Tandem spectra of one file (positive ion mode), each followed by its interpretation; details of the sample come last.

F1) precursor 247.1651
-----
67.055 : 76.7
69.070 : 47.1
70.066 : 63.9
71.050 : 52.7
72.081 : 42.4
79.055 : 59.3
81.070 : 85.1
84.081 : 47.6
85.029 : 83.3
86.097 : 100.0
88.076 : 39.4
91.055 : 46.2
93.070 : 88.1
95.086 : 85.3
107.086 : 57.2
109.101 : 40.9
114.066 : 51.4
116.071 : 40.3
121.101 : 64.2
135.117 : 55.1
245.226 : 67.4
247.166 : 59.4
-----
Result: The ion is C11H23N2O4+. Another ion of the same compound would help confirm this. It comes off at 1.7 min.
Peak assignments: 67.055: C5H7+; 69.070: C5H9+; 70.066: C4H8N+; 71.050: C4H7O+; 72.081: C4H10N+; 79.055: C6H7+; 81.070: C6H9+; 84.081: C5H10N+; 85.029: C4H5O2+; 86.097: C5H12N+; 88.076: C4H10NO+; 91.055: C7H7+; 93.070: C7H9+; 95.086: C7H11+; 107.086: C8H11+; 109.101: C8H13+; 116.071: C5H10NO2+; 121.101: C9H13+; 135.117: C10H15+; 247.166: C11H23N2O4+ precursor

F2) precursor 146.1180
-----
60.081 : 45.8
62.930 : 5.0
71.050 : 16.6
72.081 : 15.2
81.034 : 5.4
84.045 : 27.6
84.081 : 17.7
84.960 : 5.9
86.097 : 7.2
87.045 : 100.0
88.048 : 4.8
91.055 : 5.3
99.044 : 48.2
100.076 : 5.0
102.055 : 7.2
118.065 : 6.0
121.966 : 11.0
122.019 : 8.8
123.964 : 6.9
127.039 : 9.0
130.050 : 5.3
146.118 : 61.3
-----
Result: The ion is C7H16NO2+. It comes off at 1.7 min.
Peak assignments: 60.081: C3H10N+ (C4H6O2 lost); 71.050: C4H7O+ (C3H9NO lost); 72.081: C4H10N+ (C3H6O2 lost); 84.045: C4H6NO+ (C3H10O lost); 84.081: C5H10N+ (C2H6O2 lost); 86.097: C5H12N+ (C2H4O2 lost); 87.045: C4H7O2+ (C3H9N lost); 100.076: C5H10NO+ (C2H6O lost); 102.055: C4H8NO2+ (C3H8 lost); 146.118: C7H16NO2+ precursor

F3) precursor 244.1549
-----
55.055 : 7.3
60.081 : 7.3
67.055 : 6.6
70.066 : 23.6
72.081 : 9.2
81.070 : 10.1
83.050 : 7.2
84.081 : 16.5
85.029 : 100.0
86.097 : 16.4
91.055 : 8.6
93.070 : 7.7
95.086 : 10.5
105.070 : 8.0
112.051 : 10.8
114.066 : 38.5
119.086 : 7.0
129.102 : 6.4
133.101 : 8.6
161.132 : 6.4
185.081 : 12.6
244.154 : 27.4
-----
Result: Fragments are those of a acylcarnitine. Mass fits CAR 5:1, C12H21NO4, as [M+H]+. It comes off at 1.7 min.
Peak assignments: 55.055: C4H7+; 60.081: C3H10N+; 67.055: C5H7+; 70.066: C4H8N+; 72.081: C4H10N+; 81.070: C6H9+; 83.050: C5H7O+; 84.081: C5H10N+; 85.029: C4H5O2+; 86.097: C5H12N+; 91.055: C7H7+; 93.070: C7H9+; 95.086: C7H11+; 105.070: C8H9+; 119.086: C9H11+; 133.101: C10H13+; 185.081: C9H13O4+ (C3H9N lost); 244.154: C12H22NO4+ precursor

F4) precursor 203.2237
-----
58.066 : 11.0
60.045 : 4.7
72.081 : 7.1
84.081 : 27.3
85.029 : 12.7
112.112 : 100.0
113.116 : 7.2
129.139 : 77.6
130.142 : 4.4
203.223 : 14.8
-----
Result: Level 2: Spermine | C10H26N4 | [M+H]+ | NCCCNCCCCNCCCN. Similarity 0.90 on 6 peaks. It comes off at 1.7 min.
Peak assignments: 58.066: C3H8N+; 72.081: C4H10N+; 84.081: C5H10N+; 129.139: C7H17N2+ (piece *CCCCNCCCN); 203.223: C10H27N4+ precursor

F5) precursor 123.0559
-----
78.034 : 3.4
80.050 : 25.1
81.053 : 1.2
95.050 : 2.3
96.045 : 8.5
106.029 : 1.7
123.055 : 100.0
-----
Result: Nicotinamide, C6H6N2O, [M+H]+, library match (level 2). SMILES NC(=O)c1cccnc1. Class: Organoheterocyclic compounds / Pyridines and derivatives. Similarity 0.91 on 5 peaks. It comes off at 1.8 min.
Peak assignments: 78.034: C5H4N+ (CH3NO lost); 80.050: C5H6N+ (HNCO lost); 96.045: C5H6NO+ (HCN lost); 106.029: C6H4NO+ (NH3 lost); 123.055: C6H7N2O+ precursor

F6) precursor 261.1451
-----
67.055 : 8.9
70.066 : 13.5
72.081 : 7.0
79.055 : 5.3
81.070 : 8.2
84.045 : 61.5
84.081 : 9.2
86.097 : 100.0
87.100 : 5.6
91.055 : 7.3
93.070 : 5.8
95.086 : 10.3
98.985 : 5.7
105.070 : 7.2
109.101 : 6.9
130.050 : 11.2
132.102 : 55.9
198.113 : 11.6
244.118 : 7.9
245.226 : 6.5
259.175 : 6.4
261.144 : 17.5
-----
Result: Formula C11H20N2O5, ion [M+H]+. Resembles gamma-Glutamylleucine (C(N)(CCC(=O)NC(CC(C)C)C(=O)O)C(=O)O) but not peak for peak; possibly an isomer. Compound class: Organic acids and derivatives / Carboxylic acids and derivatives. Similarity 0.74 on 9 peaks. It comes off at 1.8 min.
Peak assignments: 84.045: C4H6NO+; 86.097: C5H12N+; 130.050: C5H8NO3+; 132.102: C6H14NO2+; 198.113: C10H16NO3+ (CH5NO2 lost); 244.118: C11H18NO5+ (NH3 lost); 261.144: C11H21N2O5+ precursor

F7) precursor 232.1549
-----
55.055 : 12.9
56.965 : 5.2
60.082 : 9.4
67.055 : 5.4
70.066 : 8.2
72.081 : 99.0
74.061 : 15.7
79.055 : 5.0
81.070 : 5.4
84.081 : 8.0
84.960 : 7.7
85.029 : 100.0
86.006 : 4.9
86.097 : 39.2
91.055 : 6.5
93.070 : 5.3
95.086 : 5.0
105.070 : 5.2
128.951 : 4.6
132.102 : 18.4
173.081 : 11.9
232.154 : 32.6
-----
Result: [M+H]+ of CAR 4:0, C11H21NO4 (rule-based lipid annotation). It comes off at 1.8 min.
Peak assignments: 55.055: C4H7+; 60.082: C3H10N+; 67.055: C5H7+; 70.066: C4H8N+; 72.081: C4H10N+; 74.061: C3H8NO+; 79.055: C6H7+; 81.070: C6H9+; 84.081: C5H10N+; 85.029: C4H5O2+; 86.097: C5H12N+; 91.055: C7H7+; 93.070: C7H9+; 95.086: C7H11+; 105.070: C8H9+; 132.102: C6H14NO2+; 173.081: C8H13O4+ (C3H9N lost); 232.154: C11H22NO4+ precursor

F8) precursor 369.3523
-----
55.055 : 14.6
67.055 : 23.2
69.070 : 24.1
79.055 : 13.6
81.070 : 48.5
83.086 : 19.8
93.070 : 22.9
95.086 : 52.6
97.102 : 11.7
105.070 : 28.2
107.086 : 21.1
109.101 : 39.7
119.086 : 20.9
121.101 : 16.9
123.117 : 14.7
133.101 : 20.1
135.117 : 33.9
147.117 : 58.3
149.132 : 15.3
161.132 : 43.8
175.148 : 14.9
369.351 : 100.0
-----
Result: The ion is C27H45+. Class: Steroids and steroid derivatives. It comes off at 1.8 min.
Peak assignments: 55.055: C4H7+; 67.055: C5H7+; 69.070: C5H9+; 79.055: C6H7+; 81.070: C6H9+; 83.086: C6H11+; 93.070: C7H9+; 95.086: C7H11+; 97.102: C7H13+; 105.070: C8H9+; 107.086: C8H11+; 109.101: C8H13+; 119.086: C9H11+; 121.101: C9H13+; 123.117: C9H15+; 133.101: C10H13+; 135.117: C10H15+; 147.117: C11H15+; 149.132: C11H17+; 161.132: C12H17+; 175.148: C13H19+; 369.351: C27H45+ precursor

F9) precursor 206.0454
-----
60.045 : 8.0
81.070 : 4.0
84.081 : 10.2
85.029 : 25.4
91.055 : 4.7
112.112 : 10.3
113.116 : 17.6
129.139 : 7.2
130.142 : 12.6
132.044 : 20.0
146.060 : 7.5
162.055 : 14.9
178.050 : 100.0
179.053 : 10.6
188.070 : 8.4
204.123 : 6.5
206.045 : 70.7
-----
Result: The ion is C10H8NO4+. It comes off at 1.8 min.
Chance of each structure for C10H7NO4 [M+H]+: xanthurenic acid, O=C(O)c1cc(O)c2cccc(O)c2n1, p=38%; not listed, p=62%
Peak assignments: 85.029: C4H5O2+; 91.055: C7H7+; 132.044: C8H6NO+ (C2H2O3 lost); 162.055: C9H8NO2+ (CO2 lost); 178.050: C9H8NO3+ (CO lost); 206.045: C10H8NO4+ precursor

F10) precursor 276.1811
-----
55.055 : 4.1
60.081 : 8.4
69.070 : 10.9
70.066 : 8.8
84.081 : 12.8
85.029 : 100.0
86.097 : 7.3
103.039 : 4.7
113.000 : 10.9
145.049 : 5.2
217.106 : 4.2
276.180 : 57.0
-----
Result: Lipid: CAR 6:0;O (C13H25NO5, [M+H]+). It comes off at 1.8 min.
Peak assignments: 55.055: C4H7+; 60.081: C3H10N+; 69.070: C5H9+; 70.066: C4H8N+; 84.081: C5H10N+; 85.029: C4H5O2+; 86.097: C5H12N+; 103.039: C4H7O3+; 145.049: C6H9O4+; 276.180: C13H26NO5+ precursor

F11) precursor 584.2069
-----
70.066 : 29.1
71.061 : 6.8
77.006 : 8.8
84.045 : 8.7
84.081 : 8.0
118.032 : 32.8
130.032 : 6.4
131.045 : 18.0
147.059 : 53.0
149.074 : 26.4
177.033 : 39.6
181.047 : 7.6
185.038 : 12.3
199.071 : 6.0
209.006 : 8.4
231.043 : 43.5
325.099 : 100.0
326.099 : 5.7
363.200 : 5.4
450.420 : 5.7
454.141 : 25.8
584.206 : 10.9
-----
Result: Likely formula C21H37N5O10S2 ([M+H]+, ion C21H38N5O10S2+). It comes off at 1.9 min.
Chance of each structure for C21H37N5O10S2 [M+H]+: CC(C)(CO)C(O)C(=O)NCCC(=O)NCCSSCC(NC(=O)CCC(N)C(=O)O)C(=O)NCC(=O)O (in silico), p=23%; not listed, p=77%
Peak assignments: 70.066: C4H8N+; 71.061: C3H7N2+; 77.006: C2H5OS+; 84.045: C4H6NO+; 84.081: C5H10N+; 118.032: C4H8NOS+; 130.032: C5H8NOS+; 131.045: C4H7N2O3+; 147.059: C5H11N2OS+; 149.074: C5H13N2OS+; 185.038: C7H9N2O2S+; 199.071: C8H11N2O4+; 454.141: C18H24N5O7S+; 584.206: C21H38N5O10S2+ precursor

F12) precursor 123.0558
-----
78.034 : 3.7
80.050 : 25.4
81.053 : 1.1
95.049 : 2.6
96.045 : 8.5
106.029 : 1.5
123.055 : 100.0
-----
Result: [M+H]+, C6H6N2O, NC(=O)c1cccnc1, Nicotinamide [level 2] The spectrum does not separate it from Isonicotinamide (NC(=O)c1ccncc1). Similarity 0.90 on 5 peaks. It comes off at 1.9 min.
Peak assignments: 78.034: C5H4N+ (CH3NO lost); 80.050: C5H6N+ (HNCO lost); 96.045: C5H6NO+ (HCN lost); 106.029: C6H4NO+ (NH3 lost); 123.055: C6H7N2O+ precursor

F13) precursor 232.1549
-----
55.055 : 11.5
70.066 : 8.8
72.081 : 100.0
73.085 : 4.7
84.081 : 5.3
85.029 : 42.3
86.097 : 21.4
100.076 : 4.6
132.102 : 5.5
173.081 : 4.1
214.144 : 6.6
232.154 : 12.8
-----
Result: Lipid: CAR 4:0 (C11H21NO4, [M+H]+). It comes off at 2.0 min.
Peak assignments: 55.055: C4H7+; 70.066: C4H8N+; 72.081: C4H10N+; 84.081: C5H10N+; 85.029: C4H5O2+; 86.097: C5H12N+; 100.076: C5H10NO+; 132.102: C6H14NO2+; 173.081: C8H13O4+ (C3H9N lost); 214.144: C11H20NO3+ (H2O lost); 232.154: C11H22NO4+ precursor

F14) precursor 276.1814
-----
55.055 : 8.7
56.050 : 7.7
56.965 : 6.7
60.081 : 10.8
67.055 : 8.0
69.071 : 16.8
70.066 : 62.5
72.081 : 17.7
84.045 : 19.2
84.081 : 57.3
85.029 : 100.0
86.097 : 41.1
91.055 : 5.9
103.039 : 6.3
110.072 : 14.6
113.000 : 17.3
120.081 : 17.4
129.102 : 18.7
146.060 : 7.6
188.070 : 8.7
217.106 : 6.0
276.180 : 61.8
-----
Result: Level 3: CAR 6:0;O | C13H25NO5 | [M+H]+. It comes off at 2.0 min.
Peak assignments: 55.055: C4H7+; 56.050: C3H6N+; 60.081: C3H10N+; 67.055: C5H7+; 69.071: C5H9+; 70.066: C4H8N+; 72.081: C4H10N+; 84.045: C4H6NO+; 84.081: C5H10N+; 85.029: C4H5O2+; 86.097: C5H12N+; 91.055: C7H7+; 103.039: C4H7O3+; 120.081: C8H10N+; 146.060: C9H8NO+; 276.180: C13H26NO5+ precursor

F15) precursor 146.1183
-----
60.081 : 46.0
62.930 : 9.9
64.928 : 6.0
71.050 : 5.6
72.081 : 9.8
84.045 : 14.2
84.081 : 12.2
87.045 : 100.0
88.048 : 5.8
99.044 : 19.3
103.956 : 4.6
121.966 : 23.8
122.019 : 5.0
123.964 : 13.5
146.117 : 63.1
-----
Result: The ion is C7H16NO2+. It comes off at 2.1 min.
Peak assignments: 60.081: C3H10N+ (C4H6O2 lost); 71.050: C4H7O+ (C3H9NO lost); 72.081: C4H10N+ (C3H6O2 lost); 84.045: C4H6NO+ (C3H10O lost); 84.081: C5H10N+ (C2H6O2 lost); 87.045: C4H7O2+ (C3H9N lost); 146.117: C7H16NO2+ precursor

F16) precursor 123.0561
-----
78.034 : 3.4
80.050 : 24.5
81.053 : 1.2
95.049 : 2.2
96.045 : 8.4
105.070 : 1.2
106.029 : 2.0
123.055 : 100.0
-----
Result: C6H6N2O, seen as [M+H]+. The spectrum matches Nicotinamide, NC(=O)c1cccnc1 (MSI level 2). Class: Organoheterocyclic compounds > Pyridines and derivatives. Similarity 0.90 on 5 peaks. It comes off at 2.1 min.
Peak assignments: 78.034: C5H4N+ (CH3NO lost); 80.050: C5H6N+ (HNCO lost); 96.045: C5H6NO+ (HCN lost); 106.029: C6H4NO+ (NH3 lost); 123.055: C6H7N2O+ precursor

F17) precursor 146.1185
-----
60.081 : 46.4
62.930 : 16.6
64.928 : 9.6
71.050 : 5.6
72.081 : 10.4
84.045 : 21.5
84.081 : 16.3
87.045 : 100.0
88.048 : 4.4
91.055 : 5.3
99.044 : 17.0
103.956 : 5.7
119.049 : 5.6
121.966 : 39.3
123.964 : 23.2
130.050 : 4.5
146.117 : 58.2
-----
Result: The ion is C7H16NO2+. It comes off at 2.2 min.
Peak assignments: 60.081: C3H10N+ (C4H6O2 lost); 71.050: C4H7O+ (C3H9NO lost); 72.081: C4H10N+ (C3H6O2 lost); 84.045: C4H6NO+ (C3H10O lost); 84.081: C5H10N+ (C2H6O2 lost); 87.045: C4H7O2+ (C3H9N lost); 146.117: C7H16NO2+ precursor

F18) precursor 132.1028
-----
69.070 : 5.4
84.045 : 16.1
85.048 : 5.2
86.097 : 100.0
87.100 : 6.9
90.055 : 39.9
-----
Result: Likely formula C6H13NO2 ([M+H]+, ion C6H14NO2+). It comes off at 2.4 min.
Chance of each structure for C6H13NO2 [M+H]+: Leucine, CC(C)CC(N)C(=O)O, p=32%; Isoleucine, CCC(C)C(N)C(=O)O, p=5%; not listed, p=63%
Peak assignments: 69.070: C5H9+ (CH5NO2 lost); 84.045: C4H6NO+ (C2H8O lost); 86.097: C5H12N+ (CH2O2 lost); 90.055: C3H8NO2+ (C3H6 lost)

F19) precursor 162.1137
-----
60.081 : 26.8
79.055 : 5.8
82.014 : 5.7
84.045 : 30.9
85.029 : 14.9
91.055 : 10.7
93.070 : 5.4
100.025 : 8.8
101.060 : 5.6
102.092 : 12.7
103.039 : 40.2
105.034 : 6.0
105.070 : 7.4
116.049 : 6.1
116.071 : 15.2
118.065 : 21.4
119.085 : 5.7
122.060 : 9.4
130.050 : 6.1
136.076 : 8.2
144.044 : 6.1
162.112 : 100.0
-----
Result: The ion is C7H16NO3+. It comes off at 2.4 min.
Peak assignments: 60.081: C3H10N+; 79.055: C6H7+ (CH9NO3 lost); 84.045: C4H6NO+ (C3H10O2 lost); 85.029: C4H5O2+ (C3H11NO lost); 91.055: C7H7+ (H9NO3 lost); 101.060: C5H9O2+ (C2H7NO lost); 102.092: C5H12NO+ (C2H4O2 lost); 103.039: C4H7O3+ (C3H9N lost); 116.071: C5H10NO2+ (C2H6O lost); 162.112: C7H16NO3+ precursor

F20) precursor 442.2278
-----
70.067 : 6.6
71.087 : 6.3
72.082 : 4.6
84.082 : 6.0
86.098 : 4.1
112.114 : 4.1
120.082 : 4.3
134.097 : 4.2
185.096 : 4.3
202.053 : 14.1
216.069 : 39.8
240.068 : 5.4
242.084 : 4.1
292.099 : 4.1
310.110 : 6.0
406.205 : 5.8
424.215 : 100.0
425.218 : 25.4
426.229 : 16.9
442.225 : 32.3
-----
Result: Unassigned. It comes off at 2.5 min.

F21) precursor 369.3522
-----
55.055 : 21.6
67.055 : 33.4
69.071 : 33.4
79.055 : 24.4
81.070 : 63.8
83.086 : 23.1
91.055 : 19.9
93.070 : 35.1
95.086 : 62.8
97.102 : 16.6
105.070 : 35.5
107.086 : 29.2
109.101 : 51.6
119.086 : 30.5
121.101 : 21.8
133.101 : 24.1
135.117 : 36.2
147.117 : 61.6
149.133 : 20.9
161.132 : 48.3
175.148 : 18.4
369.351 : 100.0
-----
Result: The ion is best explained as C27H45+. It comes off at 2.5 min.
Peak assignments: 55.055: C4H7+; 67.055: C5H7+; 69.071: C5H9+; 79.055: C6H7+; 81.070: C6H9+; 83.086: C6H11+; 91.055: C7H7+; 93.070: C7H9+; 95.086: C7H11+; 97.102: C7H13+; 105.070: C8H9+; 107.086: C8H11+; 109.101: C8H13+; 119.086: C9H11+; 121.101: C9H13+; 133.101: C10H13+; 135.117: C10H15+; 147.117: C11H15+; 149.133: C11H17+; 161.132: C12H17+; 175.148: C13H19+; 369.351: C27H45+ precursor

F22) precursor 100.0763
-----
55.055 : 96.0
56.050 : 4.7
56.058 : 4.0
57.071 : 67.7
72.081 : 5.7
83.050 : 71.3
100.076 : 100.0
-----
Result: The ion is C5H10NO+. It comes off at 2.5 min.
Peak assignments: 55.055: C4H7+ (CH3NO lost); 56.050: C3H6N+ (C2H4O lost); 57.071: C4H9+ (HNCO lost); 72.081: C4H10N+ (CO lost); 83.050: C5H7O+ (NH3 lost); 100.076: C5H10NO+ precursor

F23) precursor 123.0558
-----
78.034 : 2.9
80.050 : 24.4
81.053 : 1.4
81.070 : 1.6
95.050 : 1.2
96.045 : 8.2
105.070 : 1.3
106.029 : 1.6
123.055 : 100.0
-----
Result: Nicotinamide, C6H6N2O, [M+H]+, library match (level 2). SMILES NC(=O)c1cccnc1 The spectrum does not separate it from Isonicotinamide (NC(=O)c1ccncc1). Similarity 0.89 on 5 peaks. It comes off at 2.6 min.
Peak assignments: 78.034: C5H4N+ (CH3NO lost); 80.050: C5H6N+ (HNCO lost); 96.045: C5H6NO+ (HCN lost); 106.029: C6H4NO+ (NH3 lost); 123.055: C6H7N2O+ precursor

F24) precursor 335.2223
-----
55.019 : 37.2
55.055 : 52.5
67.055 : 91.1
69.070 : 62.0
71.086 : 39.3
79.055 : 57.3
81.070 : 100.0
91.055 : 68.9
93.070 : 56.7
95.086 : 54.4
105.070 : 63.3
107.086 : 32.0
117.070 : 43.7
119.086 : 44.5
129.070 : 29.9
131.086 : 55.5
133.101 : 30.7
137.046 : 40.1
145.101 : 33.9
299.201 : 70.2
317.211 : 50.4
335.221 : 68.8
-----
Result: The ion is C20H31O4+. It comes off at 2.6 min.
Peak assignments: 55.019: C3H3O+; 55.055: C4H7+; 67.055: C5H7+; 69.070: C5H9+; 71.086: C5H11+; 79.055: C6H7+; 81.070: C6H9+; 91.055: C7H7+; 93.070: C7H9+; 95.086: C7H11+; 105.070: C8H9+; 107.086: C8H11+; 117.070: C9H9+; 119.086: C9H11+; 129.070: C10H9+; 131.086: C10H11+; 133.101: C10H13+; 145.101: C11H13+; 299.201: C20H27O2+ (2 H2O lost); 317.211: C20H29O3+ (H2O lost); 335.221: C20H31O4+ precursor

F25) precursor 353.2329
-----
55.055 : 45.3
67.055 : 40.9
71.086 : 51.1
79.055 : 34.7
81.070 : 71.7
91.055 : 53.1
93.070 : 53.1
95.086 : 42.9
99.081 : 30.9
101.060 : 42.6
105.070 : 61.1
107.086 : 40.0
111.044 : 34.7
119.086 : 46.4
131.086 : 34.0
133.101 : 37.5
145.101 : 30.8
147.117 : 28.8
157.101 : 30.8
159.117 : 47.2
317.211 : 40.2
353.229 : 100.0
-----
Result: Unassigned. It comes off at 2.6 min.

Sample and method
Source: Mus musculus
Acquired on: Q Exactive Plus
Preparation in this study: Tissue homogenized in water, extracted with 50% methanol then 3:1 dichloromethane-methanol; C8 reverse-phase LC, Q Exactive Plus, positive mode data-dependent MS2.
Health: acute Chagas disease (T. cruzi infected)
Intestine segment position: C
Material: large intestine tissue
Treatment: carnitine
Time: 10 days of treatment
Project: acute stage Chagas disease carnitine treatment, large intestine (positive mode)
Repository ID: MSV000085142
